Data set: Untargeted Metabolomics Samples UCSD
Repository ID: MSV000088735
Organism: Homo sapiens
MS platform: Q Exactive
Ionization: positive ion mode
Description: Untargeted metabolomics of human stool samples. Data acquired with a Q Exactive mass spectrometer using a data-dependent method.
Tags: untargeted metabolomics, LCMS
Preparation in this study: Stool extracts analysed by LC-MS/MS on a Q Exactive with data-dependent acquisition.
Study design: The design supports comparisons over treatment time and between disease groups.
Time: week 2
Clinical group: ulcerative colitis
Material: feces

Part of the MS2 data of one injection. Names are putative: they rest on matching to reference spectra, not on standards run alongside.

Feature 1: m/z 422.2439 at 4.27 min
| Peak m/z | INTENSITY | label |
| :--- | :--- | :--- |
| 108.0809 | 54 | C7H10N+ |
| 126.0916 | 23 |  |
| 130.0655 | 999 | C9H8N+ |
| 131.0688 | 102 |  |
| 150.0916 | 38 |  |
| 168.1021 | 436 | C9H14NO2+ |
| 169.1055 | 44 |  |
| 180.1022 | 247 | C10H14NO2+ |
| 181.1055 | 26 |  |
| 275.1754 | 41 | C16H23N2O2+ |
| 281.1285 | 21 |  |
| 293.1861 | 271 | C16H25N2O3+ |
| 294.1897 | 50 |  |
| 299.1391 | 73 | C17H19N2O3+ |
Identity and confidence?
Likely formula C25H31N3O3 ([M+H]+, ion C25H32N3O3+). Confidence 0.90.

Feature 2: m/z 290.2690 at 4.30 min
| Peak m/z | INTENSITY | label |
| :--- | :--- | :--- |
| 56.0499 | 49 | C3H6N+ |
| 57.0703 | 28 | C4H9+ |
| 58.0656 | 35 | C3H8N+ |
| 74.0603 | 75 | C3H8NO+ |
| 81.0701 | 15 | C6H9+ |
| 85.1012 | 10 |  |
| 86.0602 | 18 | C4H8NO+ |
| 88.0758 | 47 | C4H10NO+ |
| 90.9768 | 16 |  |
| 95.0857 | 10 |  |
| 109.0649 | 11 |  |
| 118.0864 | 35 | C5H12NO2+ |
| 121.1014 | 19 | C9H13+ |
| 122.0814 | 65 | C4H12NO3+ |
| 164.0707 | 18 |  |
| 166.0864 | 12 |  |
| 232.1335 | 12 |  |
| 242.2479 | 311 | C15H32NO+ |
| 243.2516 | 58 |  |
| 245.1071 | 53 |  |
| 272.2591 | 33 | C16H34NO2+ |
| 290.2690 | 999 | C16H36NO3+ precursor |
Identity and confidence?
Composition C16H36NO3+; not identified further. Likely class: Organonitrogen compounds. Confidence 0.99.

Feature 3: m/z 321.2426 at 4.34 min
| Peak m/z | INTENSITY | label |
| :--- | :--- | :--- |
| 69.0702 | 251 | C5H9+ |
| 81.0701 | 999 | C6H9+ |
| 93.0699 | 368 | C7H9+ |
| 95.0856 | 830 | C7H11+ |
| 99.0806 | 256 | C6H11O+ |
| 105.0700 | 412 | C8H9+ |
| 107.0857 | 732 | C8H11+ |
| 109.1014 | 344 | C8H13+ |
| 113.0964 | 234 | C7H13O+ |
| 119.0858 | 495 | C9H11+ |
| 121.1015 | 531 | C9H13+ |
| 123.1170 | 207 | C9H15+ |
| 133.1015 | 510 | C10H13+ |
| 135.1171 | 434 | C10H15+ |
| 145.1016 | 258 | C11H13+ |
| 147.1169 | 386 | C11H15+ |
| 161.1327 | 463 | C12H17+ |
| 173.1326 | 310 | C13H17+ |
| 189.1646 | 255 | C14H21+ |
| 285.2220 | 229 | C20H29O+ |
| 303.2320 | 361 | C20H31O2+ |
| 321.2407 | 415 | C20H33O3+ precursor |
Identity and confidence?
Composition C20H33O3+; not identified further. Confidence 1.00.

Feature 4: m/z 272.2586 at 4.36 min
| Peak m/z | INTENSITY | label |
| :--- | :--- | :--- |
| 57.0703 | 30 |  |
| 62.9821 | 631 |  |
| 70.0654 | 24 |  |
| 81.0700 | 27 |  |
| 84.9598 | 32 |  |
| 86.0601 | 63 |  |
| 88.0758 | 66 |  |
| 90.9767 | 100 |  |
| 95.0855 | 34 |  |
| 100.0758 | 152 |  |
| 106.0864 | 39 |  |
| 109.1013 | 28 |  |
| 121.1013 | 38 |  |
| 174.9004 | 31 |  |
| 192.9113 | 29 |  |
| 208.2063 | 44 | C14H26N+ |
| 254.2117 | 169 |  |
| 254.2478 | 999 | C16H32NO+ |
| 255.2147 | 27 |  |
| 255.2514 | 171 |  |
| 256.2641 | 24 |  |
| 272.2583 | 369 | C16H34NO2+ precursor |
What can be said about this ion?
Composition C16H34NO2+; not identified further. Confidence 1.00.

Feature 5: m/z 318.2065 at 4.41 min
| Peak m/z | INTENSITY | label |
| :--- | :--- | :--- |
| 69.0702 | 84 | C5H9+ |
| 71.0496 | 45 | C4H7O+ |
| 72.0810 | 999 | C4H10N+ |
| 80.0496 | 196 | C5H6N+ |
| 81.0699 | 75 | C6H9+ |
| 90.9768 | 88 |  |
| 91.8900 | 62 |  |
| 91.8925 | 50 |  |
| 95.0856 | 81 | C7H11+ |
| 97.0649 | 89 | C6H9O+ |
| 99.0442 | 76 | C5H7O2+ |
| 109.1013 | 67 | C8H13+ |
| 121.1012 | 49 | C9H13+ |
| 123.0443 | 69 | C7H7O2+ |
| 128.0708 | 57 | C6H10NO2+ |
| 159.0326 | 54 |  |
| 175.1488 | 51 | C13H19+ |
| 194.1182 | 122 | C11H16NO2+ |
| 265.1799 | 60 | C16H25O3+ |
| 299.2377 | 53 |  |
| 313.0927 | 53 |  |
| 318.2062 | 128 | C19H28NO3+ precursor |
What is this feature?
Composition C19H28NO3+; not identified further. Confidence 0.96.

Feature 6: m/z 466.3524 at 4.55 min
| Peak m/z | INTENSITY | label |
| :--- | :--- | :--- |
| 81.0700 | 141 | C6H9+ |
| 95.0856 | 326 | C7H11+ |
| 105.0700 | 144 | C8H9+ |
| 107.0856 | 134 | C8H11+ |
| 121.1017 | 154 | C9H13+ |
| 133.1015 | 144 | C10H13+ |
| 145.1015 | 175 | C11H13+ |
| 211.1484 | 188 | C16H19+ |
| 235.1690 | 137 | C15H23O2+ |
| 251.1796 | 158 | C19H23+ |
| 253.1957 | 185 | C19H25+ |
| 269.1900 | 660 |  |
| 299.2365 | 223 |  |
| 339.2685 | 154 | C24H35O+ |
| 367.2986 | 144 |  |
| 377.2838 | 245 | C27H37O+ |
| 378.2863 | 157 |  |
| 395.2941 | 999 | C27H39O2+ |
| 396.2971 | 378 |  |
| 413.3052 | 523 | C27H41O3+ |
| 414.3083 | 155 |  |
| 431.3157 | 446 | C27H43O4+ |
Identity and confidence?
Likely formula C27H44O5 ([M+NH4]+, ion C27H48NO5+). Likely class: Steroids and steroid derivatives. Confidence 0.95.

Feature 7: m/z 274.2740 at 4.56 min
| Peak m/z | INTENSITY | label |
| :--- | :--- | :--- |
| 57.0704 | 52 | C4H9+ |
| 67.0546 | 28 | C5H7+ |
| 69.0702 | 62 | C5H9+ |
| 70.0654 | 26 |  |
| 71.0495 | 38 | C4H7O+ |
| 81.0701 | 100 | C6H9+ |
| 83.0856 | 58 | C6H11+ |
| 88.0757 | 50 |  |
| 90.9767 | 102 |  |
| 95.0856 | 123 | C7H11+ |
| 97.1014 | 44 | C7H13+ |
| 106.0866 | 31 |  |
| 109.1012 | 62 | C8H13+ |
| 121.1017 | 29 | C9H13+ |
| 123.1170 | 31 | C9H15+ |
| 159.1172 | 29 |  |
| 159.8215 | 26 |  |
| 195.8276 | 25 |  |
| 210.9512 | 37 |  |
| 238.1892 | 28 |  |
| 256.2636 | 62 | C16H34NO+ |
| 274.2740 | 999 | C16H36NO2+ precursor |
Annotation?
Composition C16H36NO2+; not identified further. Confidence 0.95.

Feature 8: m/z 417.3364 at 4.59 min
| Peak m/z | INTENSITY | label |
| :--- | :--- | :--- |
| 81.0700 | 818 | C6H9+ |
| 90.9767 | 242 |  |
| 93.0699 | 183 | C7H9+ |
| 95.0856 | 429 | C7H11+ |
| 107.0857 | 253 | C8H11+ |
| 109.1014 | 622 | C8H13+ |
| 119.0857 | 181 | C9H11+ |
| 121.1013 | 249 | C9H13+ |
| 133.1015 | 242 | C10H13+ |
| 135.1170 | 350 | C10H15+ |
| 145.1014 | 207 | C11H13+ |
| 147.1171 | 437 | C11H15+ |
| 159.1168 | 211 | C12H15+ |
| 161.1323 | 257 | C12H17+ |
| 215.1795 | 627 | C16H23+ |
| 243.2101 | 218 | C18H27+ |
| 255.2109 | 274 | C19H27+ |
| 273.2218 | 376 | C19H29O+ |
| 381.3154 | 999 | C27H41O+ |
| 382.3186 | 283 |  |
| 399.3254 | 548 | C27H43O2+ |
| 417.3362 | 502 | C27H45O3+ precursor |
Which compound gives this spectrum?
Composition C27H45O3+; not identified further. Likely class: Steroids and steroid derivatives. Confidence 1.00.

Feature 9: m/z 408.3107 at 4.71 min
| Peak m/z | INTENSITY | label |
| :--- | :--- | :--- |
| 107.0856 | 64 | C8H11+ |
| 109.1014 | 56 | C8H13+ |
| 145.1014 | 361 | C11H13+ |
| 147.1170 | 64 | C11H15+ |
| 149.1327 | 136 | C11H17+ |
| 161.1325 | 54 | C12H17+ |
| 199.1486 | 67 | C15H19+ |
| 201.1642 | 85 | C15H21+ |
| 213.1640 | 72 | C16H21+ |
| 215.1796 | 104 | C16H23+ |
| 245.1536 | 64 |  |
| 309.2578 | 999 | C23H33+ |
| 310.2612 | 270 |  |
| 319.2420 | 67 |  |
| 337.2526 | 269 | C24H33O+ |
| 338.2558 | 66 |  |
| 355.2632 | 798 | C24H35O2+ |
| 356.2668 | 234 |  |
| 373.2737 | 832 | C24H37O3+ |
| 374.2772 | 243 |  |
| 391.2845 | 213 | C24H39O4+ |
| 392.2875 | 81 |  |
Annotation?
Formula C24H38O4, ion [M+NH4]+. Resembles 12-Ketolithocholic acid (CC(CCC(=O)O)C1CCC2C3CCC4CC(O)CCC4(C)C3CC(=O)C12C) but not peak for peak; possibly an isomer.

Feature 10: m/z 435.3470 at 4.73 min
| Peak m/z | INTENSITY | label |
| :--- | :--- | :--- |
| 81.0700 | 473 | C6H9+ |
| 90.9767 | 228 |  |
| 95.0855 | 415 | C7H11+ |
| 107.0856 | 235 | C8H11+ |
| 109.1013 | 648 | C8H13+ |
| 121.1014 | 299 | C9H13+ |
| 133.1015 | 242 | C10H13+ |
| 135.1170 | 221 | C10H15+ |
| 145.1015 | 219 | C11H13+ |
| 147.1170 | 219 | C11H15+ |
| 157.1227 | 235 | C9H17O2+ |
| 159.1171 | 234 | C12H15+ |
| 199.1485 | 208 | C15H19+ |
| 213.1643 | 267 | C16H21+ |
| 215.1795 | 657 | C16H23+ |
| 243.2111 | 197 | C18H27+ |
| 255.2110 | 235 |  |
| 381.3151 | 579 | C27H41O+ |
| 399.3260 | 999 | C27H43O2+ |
| 400.3290 | 367 |  |
| 417.3358 | 548 | C27H45O3+ |
| 435.3470 | 211 | C27H47O4+ precursor |
Which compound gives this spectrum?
Composition C27H47O4+; not identified further. Likely class: Steroids and steroid derivatives. Confidence 1.00.

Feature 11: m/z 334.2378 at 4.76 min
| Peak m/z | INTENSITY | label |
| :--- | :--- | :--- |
| 59.9432 | 30 |  |
| 84.9637 | 28 |  |
| 86.0965 | 575 | C5H12N+ |
| 88.8894 | 30 |  |
| 90.9766 | 66 |  |
| 91.8918 | 51 |  |
| 95.0855 | 31 | C7H11+ |
| 109.1015 | 43 | C8H13+ |
| 123.0441 | 58 | C7H7O2+ |
| 159.1168 | 36 | C12H15+ |
| 182.9529 | 37 |  |
| 334.2375 | 999 | C20H32NO3+ precursor |
What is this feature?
Likely formula C20H31NO3 ([M+H]+, ion C20H32NO3+). Likely class: Piperidines. Confidence 0.91.
Structure candidates for C20H31NO3 [M+H]+, most likely first: O=C(CCCCCCCCc1ccc(O)c(O)c1)N1CCCCC1 (in silico): 0.22; other: 0.78

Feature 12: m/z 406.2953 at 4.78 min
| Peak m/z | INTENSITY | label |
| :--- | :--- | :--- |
| 133.1014 | 26 |  |
| 145.1015 | 129 | C11H13+ |
| 147.1171 | 335 | C11H15+ |
| 148.1204 | 37 |  |
| 159.1170 | 30 |  |
| 161.1325 | 45 | C12H17+ |
| 165.1276 | 49 | C11H17O+ |
| 199.1486 | 38 |  |
| 211.1483 | 31 |  |
| 213.1639 | 44 | C16H21+ |
| 229.1588 | 25 |  |
| 307.2420 | 88 | C23H31+ |
| 325.2527 | 715 | C23H33O+ |
| 326.2561 | 185 |  |
| 335.2369 | 87 | C24H31O+ |
| 353.2476 | 189 | C24H33O2+ |
| 354.2510 | 56 |  |
| 355.2639 | 25 |  |
| 371.2582 | 999 | C24H35O3+ |
| 372.2616 | 284 |  |
| 389.2687 | 198 | C24H37O4+ |
| 390.2721 | 50 |  |
Which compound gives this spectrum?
Composition C24H40NO4+; not identified further. Likely class: Steroids and steroid derivatives. Confidence 1.00.
